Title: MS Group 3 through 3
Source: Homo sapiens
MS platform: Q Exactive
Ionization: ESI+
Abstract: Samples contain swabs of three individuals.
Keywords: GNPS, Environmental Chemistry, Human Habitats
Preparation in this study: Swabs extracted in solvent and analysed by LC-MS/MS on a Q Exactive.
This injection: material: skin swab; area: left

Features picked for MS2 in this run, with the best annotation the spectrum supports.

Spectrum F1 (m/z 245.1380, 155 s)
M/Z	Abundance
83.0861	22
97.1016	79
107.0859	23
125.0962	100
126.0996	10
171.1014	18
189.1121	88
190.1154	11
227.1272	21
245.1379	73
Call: The ion is C12H21O5+. (p = 0.99).
Annotated peaks: m/z 83.0861 C6H11+; m/z 97.1016 C7H13+; m/z 107.0859 C8H11+; m/z 125.0962 C8H13O+; m/z 171.1014 C9H15O3+ (C3H6O2 lost); m/z 189.1121 C9H17O4+ (C3H4O lost); m/z 245.1379 precursor

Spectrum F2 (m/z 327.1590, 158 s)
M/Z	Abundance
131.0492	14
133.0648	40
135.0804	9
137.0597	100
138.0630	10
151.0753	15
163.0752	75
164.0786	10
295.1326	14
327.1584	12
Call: The ion is C20H23O4+. (p = 1.00).
Annotated peaks: m/z 131.0492 C9H7O+; m/z 133.0648 C9H9O+; m/z 135.0804 C9H11O+; m/z 137.0597 C8H9O2+; m/z 151.0753 C9H11O2+; m/z 163.0752 C10H11O2+; m/z 295.1326 C19H19O3+ (CH4O lost); m/z 327.1584 precursor

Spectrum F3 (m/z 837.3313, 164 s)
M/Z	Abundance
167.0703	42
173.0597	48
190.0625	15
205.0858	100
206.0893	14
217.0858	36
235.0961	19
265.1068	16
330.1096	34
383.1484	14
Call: The ion is C44H53O16+. (p = 1.00).
Structure candidates for C22H26O8 [2M+H]+, most likely first: syringaresinol, COc1cc(C2OCC3C(c4cc(OC)c(O)c(OC)c4)OCC23)cc(OC)c1O, p=0.30; something else, p=0.70
Annotated peaks: m/z 167.0703 C9H11O3+; m/z 173.0597 C11H9O2+; m/z 190.0625 C11H10O3+•; m/z 205.0858 C12H13O3+; m/z 217.0858 C13H13O3+; m/z 235.0961 C13H15O4+; m/z 265.1068 C14H17O5+; m/z 330.1096 C18H18O6+•; m/z 383.1484 C22H23O6+

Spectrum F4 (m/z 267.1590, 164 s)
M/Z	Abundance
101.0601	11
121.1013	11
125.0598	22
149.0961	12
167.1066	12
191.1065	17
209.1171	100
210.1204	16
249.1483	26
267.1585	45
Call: The ion is C15H23O4+. (p = 1.00).
Annotated peaks: m/z 101.0601 C5H9O2+; m/z 121.1013 C9H13+; m/z 125.0598 C7H9O2+; m/z 149.0961 C10H13O+; m/z 167.1066 C10H15O2+; m/z 191.1065 C12H15O2+ (C3H8O2 lost); m/z 209.1171 C12H17O3+ (C3H6O lost); m/z 249.1483 C15H21O3+ (H2O lost); m/z 267.1585 precursor

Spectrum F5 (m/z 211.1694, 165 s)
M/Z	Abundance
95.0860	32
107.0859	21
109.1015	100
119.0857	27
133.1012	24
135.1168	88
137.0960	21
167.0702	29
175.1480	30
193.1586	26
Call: The ion is C13H23O2+. (p = 1.00).
Annotated peaks: m/z 95.0860 C7H11+; m/z 107.0859 C8H11+; m/z 109.1015 C8H13+; m/z 133.1012 C10H13+ (C3H10O2 lost); m/z 135.1168 C10H15+ (C3H8O2 lost); m/z 137.0960 C9H13O+ (C4H10O lost); m/z 175.1480 C13H19+ (2 H2O lost); m/z 193.1586 C13H21O+ (H2O lost)

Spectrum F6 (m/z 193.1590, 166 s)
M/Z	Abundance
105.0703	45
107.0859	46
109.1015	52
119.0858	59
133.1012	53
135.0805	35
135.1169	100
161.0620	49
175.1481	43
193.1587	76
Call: The ion is C13H21O+. (p = 1.00).
Annotated peaks: m/z 105.0703 C8H9+ (C5H12O lost); m/z 107.0859 C8H11+ (C5H10O lost); m/z 109.1015 C8H13+ (C5H8O lost); m/z 119.0858 C9H11+ (C4H10O lost); m/z 133.1012 C10H13+ (C3H8O lost); m/z 135.0805 C9H11O+ (C4H10 lost); m/z 135.1169 C10H15+ (C3H6O lost); m/z 175.1481 C13H19+ (H2O lost); m/z 193.1587 precursor

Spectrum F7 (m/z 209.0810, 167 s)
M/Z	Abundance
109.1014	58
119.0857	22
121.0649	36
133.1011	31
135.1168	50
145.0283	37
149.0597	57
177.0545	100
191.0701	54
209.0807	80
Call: The ion is C11H13O4+. (p = 1.00).
Annotated peaks: m/z 109.1014 C8H13+ (C3O4 lost); m/z 119.0857 C9H11+ (C2H2O4 lost); m/z 121.0649 C8H9O+ (C3H4O3 lost); m/z 145.0283 C9H5O2+ (C2H8O2 lost); m/z 149.0597 C9H9O2+ (C2H4O2 lost); m/z 177.0545 C10H9O3+ (CH4O lost); m/z 191.0701 C11H11O3+ (H2O lost); m/z 209.0807 precursor

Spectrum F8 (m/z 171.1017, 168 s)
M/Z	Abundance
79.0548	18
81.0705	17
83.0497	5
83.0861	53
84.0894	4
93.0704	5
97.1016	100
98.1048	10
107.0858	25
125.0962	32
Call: The ion is C9H15O3+. (p = 1.00).
Annotated peaks: m/z 79.0548 C6H7+ (C3H8O3 lost); m/z 81.0705 C6H9+ (C3H6O3 lost); m/z 83.0497 C5H7O+ (C4H8O2 lost); m/z 83.0861 C6H11+ (C3H4O3 lost); m/z 93.0704 C7H9+ (C2H6O3 lost); m/z 97.1016 C7H13+ (C2H2O3 lost); m/z 107.0858 C8H11+ (CH2O2 + H2O lost); m/z 125.0962 C8H13O+ (CH2O2 lost)

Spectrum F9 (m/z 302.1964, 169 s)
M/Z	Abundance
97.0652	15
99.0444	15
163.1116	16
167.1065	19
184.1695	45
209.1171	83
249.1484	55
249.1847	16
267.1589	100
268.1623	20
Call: The ion is C15H28NO5+. (p = 1.00).
Annotated peaks: m/z 97.0652 C6H9O+; m/z 99.0444 C5H7O2+; m/z 163.1116 C11H15O+; m/z 167.1065 C10H15O2+; m/z 184.1695 C11H22NO+; m/z 209.1171 C12H17O3+ (C3H11NO2 lost); m/z 249.1484 C15H21O3+ (2 H2O + NH3 lost); m/z 267.1589 C15H23O4+ (H2O + NH3 lost)

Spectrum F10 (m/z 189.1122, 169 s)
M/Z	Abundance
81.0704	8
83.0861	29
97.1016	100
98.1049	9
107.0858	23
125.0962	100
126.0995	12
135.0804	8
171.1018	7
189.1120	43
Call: Level 2: Azelaic acid | C9H16O4 | [M+H]+ | C(=O)(O)CCCCCCCC(=O)O.
Annotated peaks: m/z 81.0704 C6H9+; m/z 83.0861 C6H11+; m/z 97.1016 C7H13+ (C2H4O4 lost); m/z 107.0858 C8H11+ (CH6O4 lost); m/z 125.0962 C8H13O+ (CH2O2 + H2O lost); m/z 135.0804 C9H11O+ (3 H2O lost); m/z 171.1018 C9H15O3+ (H2O lost); m/z 189.1120 precursor

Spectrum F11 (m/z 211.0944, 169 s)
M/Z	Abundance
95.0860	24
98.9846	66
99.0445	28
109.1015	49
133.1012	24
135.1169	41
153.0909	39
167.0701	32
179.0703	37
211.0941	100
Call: C9H16NaO4+; most likely C9H16O4 as [M+Na]+. No structure assigned. Another ion of the same compound would help confirm this. (p = 0.91).
Annotated peaks: m/z 95.0860 C7H11+; m/z 99.0445 C5H7O2+; m/z 109.1015 C8H13+; m/z 153.0909 C9H13O2+ (H3NaO2 lost); m/z 211.0941 precursor

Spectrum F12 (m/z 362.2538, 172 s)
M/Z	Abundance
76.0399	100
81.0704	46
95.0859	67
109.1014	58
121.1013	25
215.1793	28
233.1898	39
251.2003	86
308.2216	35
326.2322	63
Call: C18H36NO6+; most likely C18H35NO6 as [M+H]+. No structure assigned. Class: Carboxylic acids and derivatives. (p = 0.99).
Structure candidates for C18H35NO6 [M+H]+, most likely first: O=C(O)CNC(=O)CCCCCCCC(O)C(O)CCCCCCO (in silico), p=0.16; something else, p=0.84
Annotated peaks: m/z 76.0399 C2H6NO2+; m/z 81.0704 C6H9+; m/z 95.0859 C7H11+; m/z 109.1014 C8H13+; m/z 121.1013 C9H13+; m/z 215.1793 C16H23+; m/z 233.1898 C16H25O+; m/z 251.2003 C16H27O2+; m/z 308.2216 C18H30NO3+ (3 H2O lost); m/z 326.2322 C18H32NO4+ (2 H2O lost)

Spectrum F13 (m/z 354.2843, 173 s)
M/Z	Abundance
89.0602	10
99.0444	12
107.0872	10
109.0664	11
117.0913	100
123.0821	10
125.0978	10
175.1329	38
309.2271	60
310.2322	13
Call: C17H40NO6+; most likely C17H36O6 as [M+NH4]+. No structure assigned. (p = 0.91).
Structure candidates for C17H36O6 [M+NH4]+, most likely first: CCOCC(C)OCC(C)OCC(C)OCC(C)OCC(C)O, p=0.17; CCOC(C)COC(C)COC(C)COC(C)COC(C)CO, p=0.05; something else, p=0.78
Annotated peaks: m/z 89.0602 C4H9O2+; m/z 99.0444 C5H7O2+; m/z 117.0913 C6H13O2+; m/z 175.1329 C9H19O3+; m/z 309.2271 C15H33O6+ (C2H7N lost)

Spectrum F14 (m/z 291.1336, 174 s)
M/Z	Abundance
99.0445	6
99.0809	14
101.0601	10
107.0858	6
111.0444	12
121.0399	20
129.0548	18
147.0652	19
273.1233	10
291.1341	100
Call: The ion is C15H19N2O4+. (p = 0.93).
Annotated peaks: m/z 99.0445 C5H7O2+; m/z 99.0809 C6H11O+; m/z 101.0601 C5H9O2+; m/z 107.0858 C8H11+; m/z 111.0444 C6H7O2+; m/z 121.0399 C6H5N2O+; m/z 129.0548 C6H9O3+; m/z 147.0652 C6H11O4+; m/z 273.1233 C15H17N2O3+ (H2O lost); m/z 291.1341 precursor

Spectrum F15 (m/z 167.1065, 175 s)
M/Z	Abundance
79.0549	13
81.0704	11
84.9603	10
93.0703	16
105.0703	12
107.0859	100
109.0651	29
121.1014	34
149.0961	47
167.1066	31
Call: The ion is C10H15O2+. (p = 1.00).
Annotated peaks: m/z 79.0549 C6H7+ (C4H8O2 lost); m/z 81.0704 C6H9+ (C4H6O2 lost); m/z 93.0703 C7H9+ (C3H6O2 lost); m/z 105.0703 C8H9+ (C2H6O2 lost); m/z 107.0859 C8H11+ (C2H4O2 lost); m/z 109.0651 C7H9O+ (C3H6O lost); m/z 121.1014 C9H13+ (CH2O2 lost); m/z 149.0961 C10H13O+ (H2O lost); m/z 167.1066 precursor

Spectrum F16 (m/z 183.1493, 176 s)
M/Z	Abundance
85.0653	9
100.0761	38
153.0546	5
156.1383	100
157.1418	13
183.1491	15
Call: C10H19N2O+; most likely C10H18N2O as [M+H]+. No structure assigned. (p = 0.99).
Annotated peaks: m/z 85.0653 C5H9O+ (C5H10N2 lost); m/z 100.0761 C5H10NO+ (C5H9N lost); m/z 156.1383 C9H18NO+ (HCN lost); m/z 183.1491 precursor

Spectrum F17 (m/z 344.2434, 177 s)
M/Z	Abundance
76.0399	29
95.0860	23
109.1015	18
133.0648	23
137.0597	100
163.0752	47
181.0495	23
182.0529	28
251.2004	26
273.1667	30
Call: C18H34NO5+; most likely C18H33NO5 as [M+H]+. No structure assigned. (p = 0.94).
Structure candidates for C18H33NO5 [M+H]+, most likely first: O=C(O)CNC(=O)CCCCCCCCC(=O)CCCCCCO (in silico), p=0.13; something else, p=0.87
Annotated peaks: m/z 76.0399 C2H6NO2+; m/z 95.0860 C7H11+; m/z 109.1015 C8H13+; m/z 133.0648 C9H9O+; m/z 137.0597 C8H9O2+; m/z 163.0752 C10H11O2+; m/z 181.0495 C9H9O4+; m/z 251.2004 C16H27O2+ (C2H7NO3 lost)

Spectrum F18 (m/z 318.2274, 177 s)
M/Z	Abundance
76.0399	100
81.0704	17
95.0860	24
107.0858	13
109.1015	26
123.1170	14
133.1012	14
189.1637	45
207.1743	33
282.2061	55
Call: C16H32NO5+; most likely C16H31NO5 as [M+H]+. No structure assigned. (p = 0.98).
Annotated peaks: m/z 76.0399 C2H6NO2+; m/z 81.0704 C6H9+; m/z 95.0860 C7H11+; m/z 107.0858 C8H11+; m/z 109.1015 C8H13+; m/z 123.1170 C9H15+; m/z 133.1012 C10H13+; m/z 189.1637 C14H21+; m/z 207.1743 C14H23O+; m/z 282.2061 C16H28NO3+ (2 H2O lost)

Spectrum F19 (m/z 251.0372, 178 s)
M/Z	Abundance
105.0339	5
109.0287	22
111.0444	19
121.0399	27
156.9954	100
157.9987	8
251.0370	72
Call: [M+H]+ of C12H10O4S. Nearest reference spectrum Bisphenol S, O=S(=O)(c1ccc(O)cc1)c1ccc(O)cc1; the fit is partial, so an isomer is as likely.
Annotated peaks: m/z 109.0287 C6H5O2+; m/z 111.0444 C6H7O2+; m/z 156.9954 C6H5O3S+ (C6H6O lost); m/z 251.0370 precursor

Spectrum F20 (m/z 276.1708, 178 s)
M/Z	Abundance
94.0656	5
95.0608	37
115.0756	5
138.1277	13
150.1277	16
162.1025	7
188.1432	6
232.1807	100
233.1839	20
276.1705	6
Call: The ion is C15H22N3O2+. (p = 0.95).
Structure candidates for C15H21N3O2 [M+H]+, most likely first: CCCCCc1cccn1C(Cc1cnc[nH]1)C(=O)O (in silico), p=0.12; something else, p=0.88
Annotated peaks: m/z 94.0656 C6H8N+; m/z 95.0608 C5H7N2+; m/z 115.0756 C6H11O2+; m/z 138.1277 C9H16N+; m/z 150.1277 C10H16N+; m/z 162.1025 C9H12N3+; m/z 188.1432 C13H18N+ (C2H4N2O2 lost); m/z 232.1807 C14H22N3+ (CO2 lost); m/z 276.1705 precursor

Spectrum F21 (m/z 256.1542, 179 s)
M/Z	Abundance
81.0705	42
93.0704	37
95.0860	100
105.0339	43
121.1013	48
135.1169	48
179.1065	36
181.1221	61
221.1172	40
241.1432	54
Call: The ion is C13H22NO4+. (p = 0.99).
Annotated peaks: m/z 81.0705 C6H9+; m/z 93.0704 C7H9+; m/z 95.0860 C7H11+; m/z 105.0339 C7H5O+; m/z 121.1013 C9H13+; m/z 135.1169 C10H15+; m/z 179.1065 C11H15O2+ (C2H7NO2 lost); m/z 181.1221 C11H17O2+ (C2H5NO2 lost); m/z 221.1172 C13H17O3+ (H2O + NH3 lost)

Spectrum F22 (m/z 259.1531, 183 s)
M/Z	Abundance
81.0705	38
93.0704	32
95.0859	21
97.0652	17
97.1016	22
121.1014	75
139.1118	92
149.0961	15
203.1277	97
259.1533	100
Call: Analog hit: 10-Methoxy-10-oxodecanoic acid | COC(=O)CCCCCCCCC(=O)O | [M+H]+ | delta +42.0106 | +C2H2O. 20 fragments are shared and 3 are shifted. Formula C13H22O5, [M+H]+. The formula is firmer than the structure.
Annotated peaks: m/z 81.0705 C6H9+; m/z 93.0704 C7H9+; m/z 95.0859 C7H11+; m/z 97.0652 C6H9O+; m/z 97.1016 C7H13+; m/z 121.1014 C9H13+; m/z 139.1118 C9H15O+; m/z 149.0961 C10H13O+; m/z 203.1277 C10H19O4+ (C3H4O lost); m/z 259.1533 precursor

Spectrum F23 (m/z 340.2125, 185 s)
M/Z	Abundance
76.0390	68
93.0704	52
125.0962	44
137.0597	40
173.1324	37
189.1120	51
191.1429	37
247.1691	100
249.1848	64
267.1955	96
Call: Tentative composition C18H30NO5+. (p = 0.77).
Annotated peaks: m/z 76.0390 C2H6NO2+; m/z 93.0704 C7H9+; m/z 125.0962 C8H13O+; m/z 137.0597 C8H9O2+; m/z 173.1324 C13H17+; m/z 189.1120 C9H17O4+; m/z 191.1429 C13H19O+; m/z 247.1691 C16H23O2+ (C2H7NO3 lost); m/z 249.1848 C16H25O2+ (C2H5NO3 lost); m/z 267.1955 C16H27O3+ (C2H3NO2 lost)

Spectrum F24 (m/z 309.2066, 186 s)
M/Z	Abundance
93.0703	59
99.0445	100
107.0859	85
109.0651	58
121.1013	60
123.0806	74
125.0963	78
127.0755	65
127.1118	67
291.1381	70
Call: The ion is C18H29O4+. (p = 1.00).
Annotated peaks: m/z 93.0703 C7H9+; m/z 99.0445 C5H7O2+; m/z 107.0859 C8H11+; m/z 109.0651 C7H9O+; m/z 121.1013 C9H13+; m/z 125.0963 C8H13O+; m/z 127.0755 C7H11O2+; m/z 127.1118 C8H15O+

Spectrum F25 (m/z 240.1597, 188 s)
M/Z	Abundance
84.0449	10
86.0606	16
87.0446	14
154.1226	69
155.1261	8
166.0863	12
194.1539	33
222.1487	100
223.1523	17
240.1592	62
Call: The ion is C13H22NO3+. (p = 1.00).
Annotated peaks: m/z 84.0449 C4H6NO+; m/z 86.0606 C4H8NO+; m/z 87.0446 C4H7O2+; m/z 154.1226 C9H16NO+ (C4H6O2 lost); m/z 166.0863 C9H12NO2+ (C4H10O lost); m/z 194.1539 C12H20NO+ (CH2O2 lost); m/z 222.1487 C13H20NO2+ (H2O lost); m/z 240.1592 precursor

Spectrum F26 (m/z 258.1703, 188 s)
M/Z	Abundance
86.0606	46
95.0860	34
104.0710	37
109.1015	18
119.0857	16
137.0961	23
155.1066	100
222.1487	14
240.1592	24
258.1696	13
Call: C13H24NO4+; most likely C13H23NO4 as [M+H]+. No structure assigned. (p = 0.89).
Annotated peaks: m/z 86.0606 C4H8NO+; m/z 95.0860 C7H11+; m/z 104.0710 C4H10NO2+; m/z 109.1015 C8H13+; m/z 119.0857 C9H11+; m/z 137.0961 C9H13O+; m/z 155.1066 C9H15O2+; m/z 222.1487 C13H20NO2+ (2 H2O lost); m/z 240.1592 C13H22NO3+ (H2O lost); m/z 258.1696 precursor

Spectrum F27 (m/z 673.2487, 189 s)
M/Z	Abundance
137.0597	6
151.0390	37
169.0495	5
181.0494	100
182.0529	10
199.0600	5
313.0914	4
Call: The ion is C34H41O14+. (p = 0.97).
Annotated peaks: m/z 137.0597 C8H9O2+; m/z 151.0390 C8H7O3+; m/z 169.0495 C8H9O4+; m/z 181.0494 C9H9O4+; m/z 199.0600 C9H11O5+; m/z 313.0914 C14H17O8+

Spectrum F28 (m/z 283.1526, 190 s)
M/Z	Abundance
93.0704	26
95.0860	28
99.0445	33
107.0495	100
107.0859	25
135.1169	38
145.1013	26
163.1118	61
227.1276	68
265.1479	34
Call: C15H23O5+; most likely C15H22O5 as [M+H]+. No structure assigned. (p = 0.93).
Annotated peaks: m/z 93.0704 C7H9+; m/z 95.0860 C7H11+; m/z 99.0445 C5H7O2+; m/z 107.0495 C7H7O+; m/z 107.0859 C8H11+; m/z 135.1169 C10H15+; m/z 145.1013 C11H13+; m/z 163.1118 C11H15O+; m/z 227.1276 C12H19O4+ (C3H4O lost)

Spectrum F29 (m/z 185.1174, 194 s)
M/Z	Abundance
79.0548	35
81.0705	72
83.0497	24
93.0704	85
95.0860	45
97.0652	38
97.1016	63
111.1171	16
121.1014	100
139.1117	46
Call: C10H17O3+; most likely C10H16O3 as [M+H]+. No structure assigned. (p = 0.87).
Annotated peaks: m/z 79.0548 C6H7+; m/z 81.0705 C6H9+; m/z 83.0497 C5H7O+; m/z 93.0704 C7H9+ (C3H8O3 lost); m/z 95.0860 C7H11+ (C3H6O3 lost); m/z 97.0652 C6H9O+ (C4H8O2 lost); m/z 97.1016 C7H13+ (C3H4O3 lost); m/z 111.1171 C8H15+ (C2H2O3 lost); m/z 121.1014 C9H13+ (CH2O2 + H2O lost); m/z 139.1117 C9H15O+ (CH2O2 lost)

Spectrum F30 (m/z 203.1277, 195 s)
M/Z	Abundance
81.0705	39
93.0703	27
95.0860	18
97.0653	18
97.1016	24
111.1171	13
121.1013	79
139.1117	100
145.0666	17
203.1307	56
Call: [M+H]+ of C10H18O4. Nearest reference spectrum Sebacic acid, O=C(O)CCCCCCCCC(=O)O; the fit is partial, so an isomer is as likely. Lipid shorthand: FA 10:1;O2.
Annotated peaks: m/z 81.0705 C6H9+; m/z 93.0703 C7H9+; m/z 95.0860 C7H11+; m/z 97.0653 C6H9O+; m/z 97.1016 C7H13+; m/z 111.1171 C8H15+ (C2H4O4 lost); m/z 121.1013 C9H13+ (CH6O4 lost); m/z 139.1117 C9H15O+ (CH2O2 + H2O lost); m/z 203.1307 precursor

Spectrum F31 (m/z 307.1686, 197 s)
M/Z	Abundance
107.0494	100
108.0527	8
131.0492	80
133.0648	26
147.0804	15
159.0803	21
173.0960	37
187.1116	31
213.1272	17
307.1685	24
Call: The ion is C21H23O2+. (p = 0.98).
Annotated peaks: m/z 107.0494 C7H7O+; m/z 131.0492 C9H7O+; m/z 133.0648 C9H9O+; m/z 147.0804 C10H11O+; m/z 159.0803 C11H11O+; m/z 173.0960 C12H13O+; m/z 187.1116 C13H15O+; m/z 213.1272 C15H17O+ (C6H6O lost); m/z 307.1685 precursor

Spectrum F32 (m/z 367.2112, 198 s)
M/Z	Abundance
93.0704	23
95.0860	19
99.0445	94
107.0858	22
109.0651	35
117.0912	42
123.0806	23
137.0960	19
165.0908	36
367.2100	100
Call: Unassigned.

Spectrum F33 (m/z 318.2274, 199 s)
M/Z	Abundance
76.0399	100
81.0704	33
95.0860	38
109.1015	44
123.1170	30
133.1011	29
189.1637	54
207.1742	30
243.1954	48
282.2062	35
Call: C16H32NO5+; most likely C16H31NO5 as [M+H]+. No structure assigned. (p = 0.95).
Annotated peaks: m/z 76.0399 C2H6NO2+; m/z 81.0704 C6H9+; m/z 95.0860 C7H11+; m/z 109.1015 C8H13+; m/z 123.1170 C9H15+; m/z 133.1011 C10H13+; m/z 189.1637 C14H21+; m/z 207.1742 C14H23O+; m/z 243.1954 C14H27O3+ (C2H5NO2 lost); m/z 282.2062 C16H28NO3+ (2 H2O lost)

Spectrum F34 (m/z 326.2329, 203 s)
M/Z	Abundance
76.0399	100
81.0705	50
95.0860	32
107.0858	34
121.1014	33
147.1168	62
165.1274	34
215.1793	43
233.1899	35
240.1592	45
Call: The ion is C18H32NO4+. (p = 0.99).
Annotated peaks: m/z 76.0399 C2H6NO2+; m/z 81.0705 C6H9+; m/z 95.0860 C7H11+; m/z 107.0858 C8H11+; m/z 121.1014 C9H13+; m/z 147.1168 C11H15+; m/z 165.1274 C11H17O+; m/z 215.1793 C16H23+; m/z 233.1899 C16H25O+ (C2H7NO3 lost); m/z 240.1592 C13H22NO3+ (C5H10O lost)

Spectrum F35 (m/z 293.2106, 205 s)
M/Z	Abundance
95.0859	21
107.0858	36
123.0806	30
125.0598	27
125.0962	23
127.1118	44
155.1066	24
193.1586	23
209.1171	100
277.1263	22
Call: The ion is C18H29O3+. (p = 0.99).
Annotated peaks: m/z 95.0859 C7H11+; m/z 107.0858 C8H11+; m/z 125.0598 C7H9O2+; m/z 125.0962 C8H13O+; m/z 127.1118 C8H15O+; m/z 155.1066 C9H15O2+; m/z 193.1586 C13H21O+; m/z 209.1171 C12H17O3+ (C6H12 lost)

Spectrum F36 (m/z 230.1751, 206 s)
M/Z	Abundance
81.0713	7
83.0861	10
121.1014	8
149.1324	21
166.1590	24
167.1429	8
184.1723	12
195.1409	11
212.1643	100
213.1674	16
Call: C12H24NO3+; most likely C12H23NO3 as [M+H]+. No structure assigned. (p = 0.96).
Structure candidates for C12H23NO3 [M+H]+, most likely first: 12-amino-12-oxododecanoic acid, NC(=O)CCCCCCCCCCC(=O)O (in silico), p=0.21; something else, p=0.79
Annotated peaks: m/z 83.0861 C6H11+; m/z 121.1014 C9H13+; m/z 149.1324 C11H17+ (CH7NO3 lost); m/z 166.1590 C11H20N+ (CH2O2 + H2O lost); m/z 167.1429 C11H19O+ (CH5NO2 lost); m/z 212.1643 C12H22NO2+ (H2O lost)

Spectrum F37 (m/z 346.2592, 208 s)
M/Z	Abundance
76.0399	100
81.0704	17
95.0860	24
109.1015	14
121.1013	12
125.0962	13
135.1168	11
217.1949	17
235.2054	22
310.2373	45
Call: C18H36NO5+; most likely C18H35NO5 as [M+H]+. No structure assigned. (p = 0.99).
Annotated peaks: m/z 76.0399 C2H6NO2+; m/z 81.0704 C6H9+; m/z 95.0860 C7H11+; m/z 109.1015 C8H13+; m/z 121.1013 C9H13+; m/z 125.0962 C8H13O+; m/z 135.1168 C10H15+; m/z 217.1949 C16H25+; m/z 235.2054 C16H27O+; m/z 310.2373 C18H32NO3+ (2 H2O lost)

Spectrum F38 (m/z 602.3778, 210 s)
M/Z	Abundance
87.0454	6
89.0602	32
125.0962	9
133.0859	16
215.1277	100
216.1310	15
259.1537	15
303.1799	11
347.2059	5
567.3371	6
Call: C27H56NO13+; most likely C27H52O13 as [M+NH4]+. No structure assigned. (p = 0.95).
Structure candidates for C27H52O13 [M+NH4]+, most likely first: O=C(O)CCCCCCCC(=O)OCCOCCOCCOCCOCCOCCOCCOCCOCCO (in silico), p=0.15; O=C(CCCCCCCC(=O)OCCOCCOCCOCCOCCO)OCCOCCOCCOCCO (in silico), p=0.07; something else, p=0.78
Annotated peaks: m/z 89.0602 C4H9O2+; m/z 125.0962 C8H13O+; m/z 133.0859 C6H13O3+; m/z 215.1277 C11H19O4+; m/z 259.1537 C13H23O5+; m/z 303.1799 C15H27O6+; m/z 567.3371 C27H51O12+ (H2O + NH3 lost)
